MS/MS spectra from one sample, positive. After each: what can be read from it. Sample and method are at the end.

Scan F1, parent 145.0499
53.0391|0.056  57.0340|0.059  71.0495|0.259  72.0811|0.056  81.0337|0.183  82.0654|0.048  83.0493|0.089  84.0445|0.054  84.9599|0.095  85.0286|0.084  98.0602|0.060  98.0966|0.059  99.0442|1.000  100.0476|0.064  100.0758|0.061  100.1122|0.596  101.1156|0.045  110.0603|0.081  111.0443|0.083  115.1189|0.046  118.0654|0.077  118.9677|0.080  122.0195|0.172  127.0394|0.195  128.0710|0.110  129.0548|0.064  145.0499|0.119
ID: Ion formula C6H9O4+; adduct and structure open. Estimated probability 1.00. tR 2.6 min.
Peak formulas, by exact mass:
- m/z 53.0391 C4H5+ loss of C2H4O4
- m/z 57.0340 C3H5O+ loss of C3H4O3
- m/z 71.0495 C4H7O+ loss of C2H2O3
- m/z 81.0337 C5H5O+ loss of CH2O2 + H2O
- m/z 83.0493 C5H7O+ loss of CH2O3
- m/z 85.0286 C4H5O2+ loss of C2H4O2
- m/z 99.0442 C5H7O2+ loss of CH2O2
- m/z 127.0394 C6H7O3+ loss of H2O
- m/z 145.0499 C6H9O4+ precursor

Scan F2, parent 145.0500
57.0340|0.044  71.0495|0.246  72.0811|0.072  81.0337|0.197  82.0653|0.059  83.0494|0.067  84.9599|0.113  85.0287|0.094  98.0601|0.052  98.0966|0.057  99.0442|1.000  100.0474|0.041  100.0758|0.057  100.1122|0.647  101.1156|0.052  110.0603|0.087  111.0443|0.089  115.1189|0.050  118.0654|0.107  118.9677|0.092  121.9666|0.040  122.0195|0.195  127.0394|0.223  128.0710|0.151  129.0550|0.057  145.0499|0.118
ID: Ion formula C6H9O4+; adduct and structure open. Estimated probability 1.00. tR 2.8 min.
Peak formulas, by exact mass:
- m/z 57.0340 C3H5O+ loss of C3H4O3
- m/z 71.0495 C4H7O+ loss of C2H2O3
- m/z 81.0337 C5H5O+ loss of CH2O2 + H2O
- m/z 83.0494 C5H7O+ loss of CH2O3
- m/z 85.0287 C4H5O2+ loss of C2H4O2
- m/z 99.0442 C5H7O2+ loss of CH2O2
- m/z 127.0394 C6H7O3+ loss of H2O
- m/z 145.0499 C6H9O4+ precursor

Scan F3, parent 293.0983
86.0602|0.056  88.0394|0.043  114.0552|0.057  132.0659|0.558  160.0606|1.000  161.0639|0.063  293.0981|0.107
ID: Level 2: EDTA | C10H16N2O8 | [M+H]+ | O=C(O)CN(CCN(CC(=O)O)CC(=O)O)CC(=O)O. tR 2.9 min.
Peak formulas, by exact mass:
- m/z 86.0602 C4H8NO+
- m/z 88.0394 C3H6NO2+
- m/z 114.0552 C5H8NO2+
- m/z 132.0659 C5H10NO3+
- m/z 160.0606 C6H10NO4+ (*CCN(CC(=O)O)CC(=O)O)
- m/z 293.0981 C10H17N2O8+ precursor

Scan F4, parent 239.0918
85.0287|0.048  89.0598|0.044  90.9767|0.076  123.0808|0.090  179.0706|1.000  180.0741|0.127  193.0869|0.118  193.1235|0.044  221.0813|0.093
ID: Likely formula C12H14O5 ([M+H]+, ion C12H15O5+). Estimated probability 0.95. tR 3.1 min.
Peak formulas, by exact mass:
- m/z 85.0287 C4H5O2+
- m/z 89.0598 C4H9O2+
- m/z 123.0808 C8H11O+
- m/z 179.0706 C10H11O3+ loss of C2H4O2
- m/z 193.0869 C11H13O3+ loss of CH2O2
- m/z 221.0813 C12H13O4+ loss of H2O

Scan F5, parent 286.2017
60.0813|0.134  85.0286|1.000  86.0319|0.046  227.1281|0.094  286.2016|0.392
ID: Ion formula C15H28NO4+; adduct and structure open. Estimated probability 1.00. tR 3.3 min.
Peak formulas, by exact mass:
- m/z 60.0813 C3H10N+
- m/z 85.0286 C4H5O2+
- m/z 227.1281 C12H19O4+ loss of C3H9N
- m/z 286.2016 C15H28NO4+ precursor

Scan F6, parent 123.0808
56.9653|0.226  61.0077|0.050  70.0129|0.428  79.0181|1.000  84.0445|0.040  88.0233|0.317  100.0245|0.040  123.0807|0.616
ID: Likely formula C8H10O ([M+H]+, ion C8H11O+). Estimated probability 0.99. tR 3.3 min.
Peak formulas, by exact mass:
- m/z 79.0181 C5H3O+ loss of C3H8
- m/z 123.0807 C8H11O+ precursor

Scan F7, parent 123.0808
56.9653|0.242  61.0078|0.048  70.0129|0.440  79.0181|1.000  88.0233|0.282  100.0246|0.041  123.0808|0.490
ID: Likely formula C8H10O ([M+H]+, ion C8H11O+). Estimated probability 0.98. tR 3.5 min.
Peak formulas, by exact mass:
- m/z 79.0181 C5H3O+ loss of C3H8
- m/z 123.0808 C8H11O+ precursor

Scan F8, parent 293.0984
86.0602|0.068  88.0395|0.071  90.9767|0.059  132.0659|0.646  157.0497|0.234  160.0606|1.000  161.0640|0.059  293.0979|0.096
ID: [M+H]+, C10H16N2O8, O=C(O)CN(CCN(CC(=O)O)CC(=O)O)CC(=O)O, EDTA [level 2]. tR 3.6 min.
Peak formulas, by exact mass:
- m/z 86.0602 C4H8NO+
- m/z 88.0395 C3H6NO2+
- m/z 132.0659 C5H10NO3+
- m/z 160.0606 C6H10NO4+ (*CCN(CC(=O)O)CC(=O)O)
- m/z 293.0979 C10H17N2O8+ precursor

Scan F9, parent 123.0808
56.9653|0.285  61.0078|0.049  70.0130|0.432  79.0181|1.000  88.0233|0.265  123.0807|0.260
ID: Likely formula C8H10O ([M+H]+, ion C8H11O+). Estimated probability 0.98. tR 3.7 min.
Peak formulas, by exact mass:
- m/z 79.0181 C5H3O+ loss of C3H8
- m/z 123.0807 C8H11O+ precursor

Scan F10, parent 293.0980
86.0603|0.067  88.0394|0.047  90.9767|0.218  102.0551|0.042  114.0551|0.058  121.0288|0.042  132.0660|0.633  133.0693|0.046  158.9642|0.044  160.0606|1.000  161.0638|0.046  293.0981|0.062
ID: Putatively EDTA (C10H16N2O8, [M+H]+): O=C(O)CN(CCN(CC(=O)O)CC(=O)O)CC(=O)O Stereochemistry is not determined. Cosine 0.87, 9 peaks. tR 3.8 min.
Peak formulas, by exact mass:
- m/z 86.0603 C4H8NO+
- m/z 88.0394 C3H6NO2+
- m/z 102.0551 C4H8NO2+
- m/z 114.0551 C5H8NO2+
- m/z 132.0660 C5H10NO3+
- m/z 160.0606 C6H10NO4+ (*CCN(CC(=O)O)CC(=O)O)
- m/z 293.0981 C10H17N2O8+ precursor

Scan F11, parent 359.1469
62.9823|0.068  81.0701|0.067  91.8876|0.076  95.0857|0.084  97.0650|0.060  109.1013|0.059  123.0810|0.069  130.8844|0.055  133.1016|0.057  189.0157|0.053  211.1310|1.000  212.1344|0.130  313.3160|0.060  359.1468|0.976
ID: Ion formula C18H24NaO6+; adduct and structure open. Estimated probability 0.91. tR 4.3 min.
Peak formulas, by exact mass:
- m/z 81.0701 C6H9+
- m/z 95.0857 C7H11+
- m/z 97.0650 C6H9O+
- m/z 109.1013 C8H13+
- m/z 123.0810 C8H11O+
- m/z 133.1016 C10H13+
- m/z 189.0157 C8H6NaO4+
- m/z 211.1310 C10H20NaO3+
- m/z 359.1468 C18H24NaO6+ precursor
Structure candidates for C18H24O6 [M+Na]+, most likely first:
- Mono-carboxy-isononyl phthalate, CC(CCCCCCCC(=O)O)OC(=O)c1ccccc1C(=O)O (0.13)
- 2-(8-carboxy-5-methyloctoxy)carbonylbenzoic acid, CC(CCCCOC(=O)c1ccccc1C(=O)O)CCCC(=O)O (0.11)
- mono(7-carboxy-2-methyloctyl) phthalate, CC(CCCCC(C)C(=O)O)COC(=O)c1ccccc1C(=O)O (0.07)
- 2-(9-carboxynonoxycarbonyl)benzoic acid, O=C(O)CCCCCCCCCOC(=O)c1ccccc1C(=O)O (0.06)
- 2-(1-butoxy-1-oxohexan-3-yl)oxycarbonylbenzoic acid, CCCCOC(=O)CC(CCC)OC(=O)c1ccccc1C(=O)O (0.06)
- something else (0.57)

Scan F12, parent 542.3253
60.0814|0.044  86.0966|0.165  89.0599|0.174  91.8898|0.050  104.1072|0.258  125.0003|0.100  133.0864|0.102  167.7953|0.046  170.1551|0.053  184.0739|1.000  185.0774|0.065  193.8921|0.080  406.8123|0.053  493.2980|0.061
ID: Lipid: LPC 20:5 (C28H48NO7P, [M+H]+). tR 4.8 min.
Peak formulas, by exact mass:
- m/z 60.0814 C3H10N+
- m/z 86.0966 C5H12N+
- m/z 104.1072 C5H14NO+
- m/z 125.0003 C2H6O4P+
- m/z 170.1551 C10H20NO+
- m/z 184.0739 C5H15NO4P+

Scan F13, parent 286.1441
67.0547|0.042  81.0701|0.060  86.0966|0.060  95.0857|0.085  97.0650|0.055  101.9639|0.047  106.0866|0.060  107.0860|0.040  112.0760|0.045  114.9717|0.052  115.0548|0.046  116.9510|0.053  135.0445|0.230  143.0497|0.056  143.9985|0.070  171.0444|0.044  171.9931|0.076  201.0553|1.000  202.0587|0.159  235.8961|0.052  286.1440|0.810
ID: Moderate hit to Piperine, O=C(C=CC=Cc1ccc2c(c1)OCO2)N1CCCCC1; C17H19NO3 as [M+H]+. The formula is firmer than the structure. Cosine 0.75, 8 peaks. tR 4.8 min.
Peak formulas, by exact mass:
- m/z 86.0966 C5H12N+
- m/z 112.0760 C6H10NO+
- m/z 115.0548 C9H7+
- m/z 135.0445 C8H7O2+
- m/z 143.0497 C10H7O+
- m/z 171.0444 C11H7O2+
- m/z 201.0553 C12H9O3+ loss of C5H11N
- m/z 286.1440 C17H20NO3+ precursor

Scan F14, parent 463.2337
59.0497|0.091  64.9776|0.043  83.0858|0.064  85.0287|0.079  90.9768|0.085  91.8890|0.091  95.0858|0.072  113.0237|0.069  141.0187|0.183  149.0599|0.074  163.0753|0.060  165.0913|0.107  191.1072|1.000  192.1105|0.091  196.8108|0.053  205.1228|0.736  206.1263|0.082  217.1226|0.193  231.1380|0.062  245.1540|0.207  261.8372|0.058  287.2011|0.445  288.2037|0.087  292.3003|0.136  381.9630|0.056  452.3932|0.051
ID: Ion formula C25H35O8+; adduct and structure open. Estimated probability 0.98. tR 5.6 min.
Peak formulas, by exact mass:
- m/z 59.0497 C3H7O+
- m/z 83.0858 C6H11+
- m/z 85.0287 C4H5O2+
- m/z 95.0858 C7H11+
- m/z 113.0237 C5H5O3+
- m/z 141.0187 C6H5O4+
- m/z 149.0599 C9H9O2+
- m/z 163.0753 C10H11O2+
- m/z 165.0913 C10H13O2+
- m/z 191.1072 C12H15O2+
- m/z 205.1228 C13H17O2+
- m/z 217.1226 C14H17O2+
- m/z 231.1380 C15H19O2+
- m/z 245.1540 C16H21O2+
- m/z 287.2011 C19H27O2+

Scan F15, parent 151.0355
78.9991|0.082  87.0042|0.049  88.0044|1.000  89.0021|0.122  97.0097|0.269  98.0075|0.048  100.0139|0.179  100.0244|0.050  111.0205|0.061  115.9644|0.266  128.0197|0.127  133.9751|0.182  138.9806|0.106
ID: Not annotated. tR 6.1 min.

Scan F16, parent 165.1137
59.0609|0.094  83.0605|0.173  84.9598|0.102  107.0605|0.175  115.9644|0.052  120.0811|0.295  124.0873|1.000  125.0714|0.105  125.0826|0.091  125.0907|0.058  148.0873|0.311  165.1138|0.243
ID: Ion formula C8H13N4+; adduct and structure open. Estimated probability 1.00. tR 6.6 min.
Peak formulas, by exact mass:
- m/z 59.0609 C2H7N2+
- m/z 83.0605 C4H7N2+ loss of C4H6N2
- m/z 107.0605 C6H7N2+ loss of C2H6N2
- m/z 124.0873 C6H10N3+ loss of C2H3N
- m/z 125.0826 C5H9N4+ loss of C3H4
- m/z 148.0873 C8H10N3+ loss of NH3
- m/z 165.1138 C8H13N4+ precursor

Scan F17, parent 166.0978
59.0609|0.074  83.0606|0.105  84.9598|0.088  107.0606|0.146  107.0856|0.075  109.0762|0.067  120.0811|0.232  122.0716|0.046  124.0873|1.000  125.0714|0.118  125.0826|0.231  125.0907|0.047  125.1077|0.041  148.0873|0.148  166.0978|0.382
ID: Ion formula C8H12N3O+; adduct and structure open. Estimated probability 0.99. tR 6.7 min.
Peak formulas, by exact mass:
- m/z 59.0609 C2H7N2+
- m/z 83.0606 C4H7N2+ loss of C4H5NO
- m/z 107.0606 C6H7N2+ loss of C2H5NO
- m/z 109.0762 C6H9N2+ loss of C2H3NO
- m/z 122.0716 C6H8N3+ loss of C2H4O
- m/z 124.0873 C6H10N3+ loss of C2H2O
- m/z 125.0714 C6H9N2O+ loss of C2H3N
- m/z 148.0873 C8H10N3+ loss of H2O
- m/z 166.0978 C8H12N3O+ precursor

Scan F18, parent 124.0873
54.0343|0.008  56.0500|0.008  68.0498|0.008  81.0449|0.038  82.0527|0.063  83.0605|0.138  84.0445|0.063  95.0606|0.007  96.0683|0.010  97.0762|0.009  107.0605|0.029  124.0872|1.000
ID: Ion formula C6H10N3+; adduct and structure open. Estimated probability 1.00. tR 6.9 min.
Peak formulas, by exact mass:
- m/z 54.0343 C3H4N+ loss of C3H6N2
- m/z 56.0500 C3H6N+ loss of C3H4N2
- m/z 68.0498 C4H6N+ loss of C2H4N2
- m/z 81.0449 C4H5N2+ loss of C2H5N
- m/z 83.0605 C4H7N2+ loss of C2H3N
- m/z 95.0606 C5H7N2+ loss of CH3N
- m/z 97.0762 C5H9N2+ loss of HCN
- m/z 107.0605 C6H7N2+ loss of NH3
- m/z 124.0872 C6H10N3+ precursor

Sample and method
Organism or sample type: Homo sapiens
MS platform: Q Exactive
Study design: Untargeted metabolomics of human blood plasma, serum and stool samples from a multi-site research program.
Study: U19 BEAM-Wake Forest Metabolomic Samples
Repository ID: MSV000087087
